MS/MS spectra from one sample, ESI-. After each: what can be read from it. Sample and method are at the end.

Spectrum(spectrum="S1", precursor_mz=422.2325, z="1-", collision_energy=40, mz=[78.958,140.011,196.037,225.186,422.231], intensity=[12,4,9,100,39], label=["O3P-","C2H7NO4P-","C5H11NO5P-","C14H25O2-","C19H37NO7P- precursor"])
Level 3: LPE 14:1 | C19H38NO7P | [M-H]-. It comes off at 476 s.

Spectrum(spectrum="S2", precursor_mz=422.2315, z="1-", collision_energy=40, mz=[78.958,140.011,196.037,225.186,422.231], intensity=[14,4,8,100,38], label=["O3P-","C2H7NO4P-","C5H11NO5P-","C14H25O2-","C19H37NO7P- precursor"])
Lipid: LPE 14:1 (C19H38NO7P, [M-H]-). It comes off at 478 s.

Spectrum(spectrum="S3", precursor_mz=448.2462, z="1-", collision_energy=40, mz=[78.958,146.960,152.994,174.955,175.959,242.942,251.201,281.252,444.512,448.244], intensity=[10,10,12,30,15,9,100,10,8,15], label=["O3P-","","C3H6O5P-","","","","C16H27O2-","","","C21H39NO7P- precursor"])
Ion C21H39NO7P-, likely [M-H]- of C21H40NO7P; structure open. Likely class: Glycerophospholipids. It comes off at 479 s.

Spectrum(spectrum="S4", precursor_mz=497.2513, z="1-", collision_energy=40, mz=[59.013,78.958,152.995,218.175,221.205,221.226,245.043,269.212,497.252], intensity=[69,9,16,11,4,9,7,100,56], label=["C2H3O2-","O3P-","C3H6O5P-","","","C16H29-","","C16H29O3-","C22H42O10P- precursor"])
The ion is C22H42O10P-. Likely class: Glycerophospholipids. It comes off at 479 s.

Spectrum(spectrum="S5", precursor_mz=435.2508, z="1-", collision_energy=40, mz=[78.958,110.984,167.011,185.022,199.170,218.759,267.198,267.233,268.237,367.189,435.253], intensity=[9,8,9,4,45,8,4,100,4,28,28], label=["O3P-","CH4O4P-","C4H8O5P-","C4H10O6P-","C12H23O2-","","","C17H31O2-","","C16H32O7P-","C21H40O7P- precursor"])
Ion C21H40O7P-, likely [M-H]- of C21H41O7P; structure open. It comes off at 480 s.
Candidates for C21H41O7P [M-H]-, with the chance of each: CCCCCCCC=CCCCCCCCC(=O)OCC(O)COP(=O)(O)OC (in silico), p=0.14 | none of these, p=0.86

Spectrum(spectrum="S6", precursor_mz=422.2306, z="1-", collision_energy=40, mz=[78.958,140.010,196.037,225.185,422.231], intensity=[14,5,9,100,42], label=["O3P-","C2H7NO4P-","C5H11NO5P-","C14H25O2-","C19H37NO7P- precursor"])
Level 3: LPE 14:1 | C19H38NO7P | [M-H]-. Double-bond position and branching are not determined. It comes off at 481 s.

Spectrum(spectrum="S7", precursor_mz=367.1889, z="1-", collision_energy=40, mz=[78.958,110.984,167.010,199.170,367.189], intensity=[8,7,9,100,28], label=["O3P-","CH4O4P-","C4H8O5P-","C12H23O2-","C16H32O7P- precursor"])
Ion C16H32O7P-, likely [M-H]- of C16H33O7P; structure open. It comes off at 481 s.
Candidates for C16H33O7P [M-H]-, with the chance of each: CCCCCCCCCCCC(=O)OCC(O)COP(=O)(O)OC (in silico), p=0.14 | (2-methoxy-3-phosphonooxypropyl) dodecanoate, CCCCCCCCCCCC(=O)OCC(COP(=O)(O)O)OC, p=0.08 | CCCCCCCCCCCC(=O)OC(CO)COP(=O)(O)OC (in silico), p=0.05 | none of these, p=0.73

Spectrum(spectrum="S8", precursor_mz=436.2459, z="1-", collision_energy=40, mz=[78.958,218.092,239.201,268.236,436.248], intensity=[5,4,100,10,21], label=["O3P-","","C15H27O2-","","C20H39NO7P- precursor"])
lysophosphatidylethanolamine; LPE 15:1; C20H40NO7P; [M-H]-. It comes off at 485 s.

Spectrum(spectrum="S9", precursor_mz=463.2827, z="1-", collision_energy=40, mz=[78.958,110.984,167.011,227.201,267.234,295.264,296.268,463.282], intensity=[10,5,8,5,7,100,4,32], label=["O3P-","CH4O4P-","C4H8O5P-","C14H27O2-","C17H31O2-","C19H35O2-","","C23H44O7P- precursor"])
Ion C23H44O7P-, likely [M-H]- of C23H45O7P; structure open. Likely class: Glycerophospholipids. It comes off at 485 s.

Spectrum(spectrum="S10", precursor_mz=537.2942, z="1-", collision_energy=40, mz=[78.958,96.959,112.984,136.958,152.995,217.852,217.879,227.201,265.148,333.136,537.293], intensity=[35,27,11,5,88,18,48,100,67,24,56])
Unknown. It comes off at 485 s.

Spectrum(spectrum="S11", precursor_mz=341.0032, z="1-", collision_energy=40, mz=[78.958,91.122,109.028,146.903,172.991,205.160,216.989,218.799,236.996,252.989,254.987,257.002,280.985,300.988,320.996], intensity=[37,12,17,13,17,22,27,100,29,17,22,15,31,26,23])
No annotation. It comes off at 488 s.

Spectrum(spectrum="S12", precursor_mz=496.2673, z="1-", collision_energy=40, mz=[59.013,78.958,152.995,227.201,268.059,269.212,496.269], intensity=[14,27,100,41,15,11,40], label=["C2H3O2-","O3P-","C3H6O5P-","C14H27O2-","","C16H29O3-","C22H43NO9P- precursor"])
The ion is C22H43NO9P-. It comes off at 489 s.

Spectrum(spectrum="S13", precursor_mz=448.2463, z="1-", collision_energy=40, mz=[78.958,140.010,146.960,174.955,175.959,196.037,214.048,219.027,219.048,219.070,251.201,448.247], intensity=[21,5,4,7,7,6,7,8,20,7,100,32], label=["O3P-","C2H7NO4P-","","","","C5H11NO5P-","C5H13NO6P-","","","","C16H27O2-","C21H39NO7P- precursor"])
lysophosphatidylethanolamine; LPE 16:2; C21H40NO7P; [M-H]-. It comes off at 489 s.

Spectrum(spectrum="S14", precursor_mz=466.2559, z="1-", collision_energy=40, mz=[71.997,78.958,84.996,152.995,213.017,218.762,227.201,269.211,466.253], intensity=[6,10,6,7,6,18,100,16,32], label=["","O3P-","","C3H6O5P-","","","C14H27O2-","C16H29O3-","C21H41NO8P- precursor"])
Ion C21H41NO8P-, likely [M-H]- of C21H42NO8P; structure open. It comes off at 492 s.

Spectrum(spectrum="S15", precursor_mz=435.2503, z="1-", collision_energy=40, mz=[78.958,167.011,239.201,267.233,268.236,435.253], intensity=[7,6,9,100,4,24], label=["O3P-","C4H8O5P-","C15H27O2-","C17H31O2-","","C21H40O7P- precursor"])
[M-H]- of LPA 18:1, C21H41O7P. It comes off at 492 s.

Spectrum(spectrum="S16", precursor_mz=421.2342, z="1-", collision_energy=40, mz=[78.958,110.984,152.995,225.185,253.217,421.235], intensity=[32,6,47,18,100,34], label=["O3P-","CH4O4P-","C3H6O5P-","C14H25O2-","C16H29O2-","C20H38O7P- precursor"])
Ion C20H38O7P-, likely [M-H]- of C20H39O7P; structure open. Likely class: Glycerophospholipids. It comes off at 493 s.
Candidates for C20H39O7P [M-H]-, with the chance of each: CCCCCCC=CCCCCCCCC(=O)OCC(O)COP(=O)(O)OC (in silico), p=0.17 | CCCCCCC=CCCCCCCCC(=O)OC(CO)COP(=O)(O)OC (in silico), p=0.04 | none of these, p=0.79

Spectrum(spectrum="S17", precursor_mz=448.2437, z="1-", collision_energy=40, mz=[78.958,196.037,224.779,251.201,448.246], intensity=[14,5,5,100,33], label=["O3P-","C5H11NO5P-","","C16H27O2-","C21H39NO7P- precursor"])
Level 3: LPE 16:2 | C21H40NO7P | [M-H]-. Double-bond position and branching are not determined. It comes off at 493 s.

Spectrum(spectrum="S18", precursor_mz=435.2483, z="1-", collision_energy=40, mz=[78.958,110.984,167.011,239.201,267.233,268.237,435.253], intensity=[9,6,5,21,100,5,24], label=["O3P-","CH4O4P-","C4H8O5P-","C15H27O2-","C17H31O2-","","C21H40O7P- precursor"])
[M-H]- of LPA 18:1, C21H41O7P. It comes off at 495 s.

Spectrum(spectrum="S19", precursor_mz=612.3148, z="1-", collision_energy=40, mz=[78.958,122.000,152.995,196.037,253.217,268.059,450.262,612.317], intensity=[17,8,23,10,100,6,31,36], label=["O3P-","C2H5NO3P-","C3H6O5P-","C5H11NO5P-","C16H29O2-","","C21H41NO7P-","C27H51NO12P- precursor"])
Ion C27H51NO12P-, likely [M-H]- of C27H52NO12P; structure open. It comes off at 495 s.
Candidates for C27H52NO12P [M-H]-, with the chance of each: CCCCCCC=CCCCCCCCC(=O)OCC(O)COP(=O)(O)OCCNCC1(O)OCC(O)C(O)C1O (in silico), p=0.18 | CCCCCCC=CCCCCCCCC(=O)OC(COC1OC(CO)C(O)C(O)C1O)COP(=O)(O)OCCN (in silico), p=0.03 | none of these, p=0.79

Spectrum(spectrum="S20", precursor_mz=463.2826, z="1-", collision_energy=40, mz=[78.958,110.984,167.010,185.021,218.029,218.056,267.233,295.264,296.269,463.283], intensity=[11,6,6,5,11,17,9,100,5,30], label=["O3P-","CH4O4P-","C4H8O5P-","C4H10O6P-","","","C17H31O2-","C19H35O2-","","C23H44O7P- precursor"])
Ion C23H44O7P-, likely [M-H]- of C23H45O7P; structure open. It comes off at 496 s.

Spectrum(spectrum="S21", precursor_mz=466.2538, z="1-", collision_energy=40, mz=[78.958,152.995,218.101,227.201,466.256], intensity=[8,5,13,100,29], label=["O3P-","C3H6O5P-","C9H16NO5-","C14H27O2-","C21H41NO8P- precursor"])
Ion C21H41NO8P-, likely [M-H]- of C21H42NO8P; structure open. It comes off at 498 s.

Spectrum(spectrum="S22", precursor_mz=421.2355, z="1-", collision_energy=40, mz=[78.958,110.984,148.956,152.995,167.011,218.181,218.207,225.185,227.183,253.217,400.992,421.236], intensity=[32,5,10,51,5,9,31,10,5,100,6,41], label=["O3P-","CH4O4P-","","C3H6O5P-","C4H8O5P-","","","C14H25O2-","","C16H29O2-","","C20H38O7P- precursor"])
Ion C20H38O7P-, likely [M-H]- of C20H39O7P; structure open. It comes off at 501 s.
Candidates for C20H39O7P [M-H]-, with the chance of each: CCCCCCC=CCCCCCCCC(=O)OCC(O)COP(=O)(O)OC (in silico), p=0.17 | CCCCCCC=CCCCCCCCC(=O)OC(CO)COP(=O)(O)OC (in silico), p=0.04 | none of these, p=0.79

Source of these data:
Source: Edwardsiella tarda
Instrument: Agilent 6470A
Preparation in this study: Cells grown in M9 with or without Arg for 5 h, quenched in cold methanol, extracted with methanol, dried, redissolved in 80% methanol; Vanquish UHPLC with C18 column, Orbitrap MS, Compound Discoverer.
This injection: time: 5 h; material: Bacterial cells; medium: M9 minimal medium; strain: ATCC 15947; treatment: control (no arginine)
Data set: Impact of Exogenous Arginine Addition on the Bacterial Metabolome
